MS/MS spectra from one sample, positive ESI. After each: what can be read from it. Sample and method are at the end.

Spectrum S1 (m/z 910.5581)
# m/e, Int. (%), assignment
725.548, 100, 
910.556, 69, C52H81NO10P+ (precursor)
852.553, 10, C50H79NO8P+ loss of C2H2O2
415.322, 2, 
-> Fragments are those of a phosphatidylserine. Mass fits PS 46:11, C52H80NO10P, as [M+H]+. Only the total of carbons and double bonds is known. RT 316 s.

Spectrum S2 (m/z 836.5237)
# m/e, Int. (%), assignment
695.498, 100, 
651.530, 63, 
836.519, 45, C49H75NO8P+ (precursor)
385.273, 10, 
697.233, 8, 
697.026, 8, 
697.625, 7, 
696.607, 6, 
354.279, 6, C24H36NO+
697.427, 6, 
833.855, 4, 
693.285, 4, 
526.294, 3, 
508.284, 3, 
697.849, 3, 
131.086, 2, 
341.304, 2, 
-> Level 3: PE 44:12 | C49H74NO8P | [M+H]+. RT 342 s.

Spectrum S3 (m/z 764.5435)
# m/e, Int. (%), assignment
575.502, 100, C37H67O4+
764.538, 29, C40H79NO10P+ (precursor)
747.515, 11, C40H76O10P+ loss of NH3
623.503, 4, C34H72O7P+
184.073, 3, 
579.539, 2, 
-> Fragments are those of a phosphatidylglycerol (or its isomer BMP). Mass fits PG 34:2, C40H75O10P, as [M+NH4]+. Sum composition; the individual chains are not resolved. RT 317 s.

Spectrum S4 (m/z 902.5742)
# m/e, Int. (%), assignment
625.518, 100, 
902.574, 22, C47H85NO13P+ (precursor)
885.545, 20, C47H82O13P+ loss of NH3
339.289, 5, C21H39O3+
-> Ion C47H85NO13P+, likely [M+NH4]+ of C47H81O13P; structure open. Likely class: Glycerophospholipids. (p = 1.00). RT 314 s.

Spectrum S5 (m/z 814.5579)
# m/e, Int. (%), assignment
625.517, 100, 
797.533, 11, C44H78O10P+ loss of NH3
673.494, 8, C41H70O5P+
339.290, 7, C21H39O3+
629.543, 3, 
669.485, 2, 
-> Lipid: PG 38:5 (C44H77O10P, [M+NH4]+). RT 324 s.

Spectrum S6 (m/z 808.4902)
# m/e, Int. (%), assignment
808.490, 100, C47H71NO8P+ (precursor)
667.467, 18, 
765.442, 10, 
623.502, 9, C41H67O4+
710.589, 7, 
790.526, 6, 
723.540, 4, 
184.072, 4, 
645.493, 3, 
649.522, 3, 
623.478, 2, 
164.009, 2, 
667.538, 1, 
723.585, 1, 
185.079, 1, 
518.531, 1, 
383.247, 1, 
728.616, 1, 
664.440, 1, 
685.492, 1, 
548.537, 1, 
208.001, 1, 
282.281, 1, 
264.265, 1, 
774.518, 1, 
608.516, 1, 
732.491, 1, 
532.534, 1, 
805.883, 1, 
791.543, 1, 
791.566, 1, 
-> The ion is best explained as C47H71NO8P+. RT 328 s.

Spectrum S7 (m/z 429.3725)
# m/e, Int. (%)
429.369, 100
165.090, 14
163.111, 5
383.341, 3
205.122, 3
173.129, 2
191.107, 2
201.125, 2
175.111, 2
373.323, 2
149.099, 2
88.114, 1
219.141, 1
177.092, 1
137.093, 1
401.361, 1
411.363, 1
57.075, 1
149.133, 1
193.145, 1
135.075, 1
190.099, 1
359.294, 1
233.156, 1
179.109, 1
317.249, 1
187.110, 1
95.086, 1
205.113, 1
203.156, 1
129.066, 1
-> Unknown. RT 320 s.

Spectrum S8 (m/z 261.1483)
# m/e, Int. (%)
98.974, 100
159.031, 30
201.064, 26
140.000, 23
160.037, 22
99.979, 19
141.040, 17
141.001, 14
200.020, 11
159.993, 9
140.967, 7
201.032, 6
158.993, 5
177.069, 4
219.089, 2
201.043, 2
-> Not annotated. RT 312 s.

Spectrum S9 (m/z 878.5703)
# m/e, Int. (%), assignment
878.562, 100, C52H81NO8P+ (precursor)
184.072, 21, C5H15NO4P+
875.762, 8, 
125.000, 3, C2H6O4P+
568.337, 2, C30H51NO7P+
550.327, 2, C30H49NO6P+
184.858, 2, 
185.168, 1, 
185.065, 1, 
86.098, 1, 
184.966, 1, 
695.499, 1, 
166.062, 1, 
-> Lipid: PC 44:12 (C52H80NO8P, [M+H]+). Only the total of carbons and double bonds is known. RT 338 s.

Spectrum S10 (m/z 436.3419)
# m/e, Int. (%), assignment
436.343, 100, C26H46NO4+ (precursor)
391.285, 64, C24H39O4+ loss of C2H7N
149.023, 62, C8H5O3+
279.158, 15, C16H23O4+
167.034, 9, C8H7O4+
419.324, 7, 
261.149, 7, 
419.302, 2, 
113.131, 2, 
88.112, 2, 
353.199, 1, 
-> Ion C26H46NO4+, likely [M+NH4]+ of C26H42O4; structure open. Likely class: Benzene and substituted derivatives. (p = 0.94). RT 315 s.

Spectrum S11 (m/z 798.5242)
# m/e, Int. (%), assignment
613.514, 100, 
391.283, 45, C24H39O4+
149.023, 9, C8H5O3+
657.485, 8, C37H70O7P+
327.289, 6, C20H39O3+
184.071, 5, 
657.471, 4, 
599.492, 3, 
408.313, 3, 
261.146, 2, 
167.032, 2, 
279.152, 2, 
-> phosphatidylserine; PS 37:4; C43H76NO10P; [M+H]+. RT 333 s.

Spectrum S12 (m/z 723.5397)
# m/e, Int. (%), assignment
723.540, 100, C39H77N2NaO6P+ (precursor)
664.464, 29, C36H68NNaO6P+ loss of C3H9N
540.473, 18, C34H63NNaO2+
721.234, 1, 
-> Ion C39H77N2NaO6P+, likely [M+Na]+ of C39H77N2O6P; structure open. Likely class: Sphingolipids. (p = 0.97). RT 323 s.

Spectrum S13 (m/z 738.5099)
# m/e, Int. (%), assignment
738.506, 100, C41H73NO8P+ (precursor)
597.485, 88, 
623.503, 10, C37H70NO4P+•
311.258, 8, C19H35O3+
184.075, 2, 
721.478, 2, 
-> Lipid: PE 36:5 (C41H72NO8P, [M+H]+). RT 343 s.

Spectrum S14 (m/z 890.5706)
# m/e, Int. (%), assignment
613.516, 100, C40H69O4+
890.564, 64, 
878.568, 20, 
873.546, 14, C46H82O13P+ loss of NH3
879.576, 9, 
327.285, 7, 
613.560, 6, 
184.074, 4, 
880.559, 4, 
879.542, 3, 
841.459, 3, 
832.611, 3, 
827.463, 3, 
718.474, 2, 
842.496, 2, 
550.331, 2, 
703.550, 2, 
269.231, 2, 
-> Level 3: PI 37:4 | C46H81O13P | [M+NH4]+. RT 329 s.

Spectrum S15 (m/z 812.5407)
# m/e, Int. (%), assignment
623.502, 100, 
627.526, 23, 
795.516, 15, C44H76O10P+ loss of NH3
671.495, 12, 
697.503, 7, 
626.527, 4, C37H73NO4P+
313.276, 4, 
697.536, 3, 
-> Fragments are those of a phosphatidylglycerol (or its isomer BMP). Mass fits PG 38:6, C44H75O10P, as [M+NH4]+. RT 313 s.

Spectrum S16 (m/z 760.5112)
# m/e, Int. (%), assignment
575.504, 100, C37H67O4+
184.072, 87, 
619.473, 55, 
702.515, 32, 
702.559, 13, 
702.589, 5, 
758.157, 3, 
125.000, 2, 
-> Level 3: PS 34:2 | C40H74NO10P | [M+H]+. RT 316 s.

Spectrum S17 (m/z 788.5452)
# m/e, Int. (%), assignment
599.503, 100, C39H67O4+
788.542, 18, C42H79NO10P+ (precursor)
771.516, 12, C42H76O10P+ loss of NH3
313.273, 7, C19H37O3+
184.073, 3, 
-> Level 3: PG 36:4 | C42H75O10P | [M+NH4]+. RT 318 s.

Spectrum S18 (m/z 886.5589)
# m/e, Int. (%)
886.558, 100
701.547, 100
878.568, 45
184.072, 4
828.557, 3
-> Level 3: PS 44:9 | C50H80NO10P | [M+H]+. Sum composition; the individual chains are not resolved. RT 334 s.

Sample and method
Source: Mus musculus
Health: diabetic
Material: retina
Genotype: db/db
Enos background: +/+
Study: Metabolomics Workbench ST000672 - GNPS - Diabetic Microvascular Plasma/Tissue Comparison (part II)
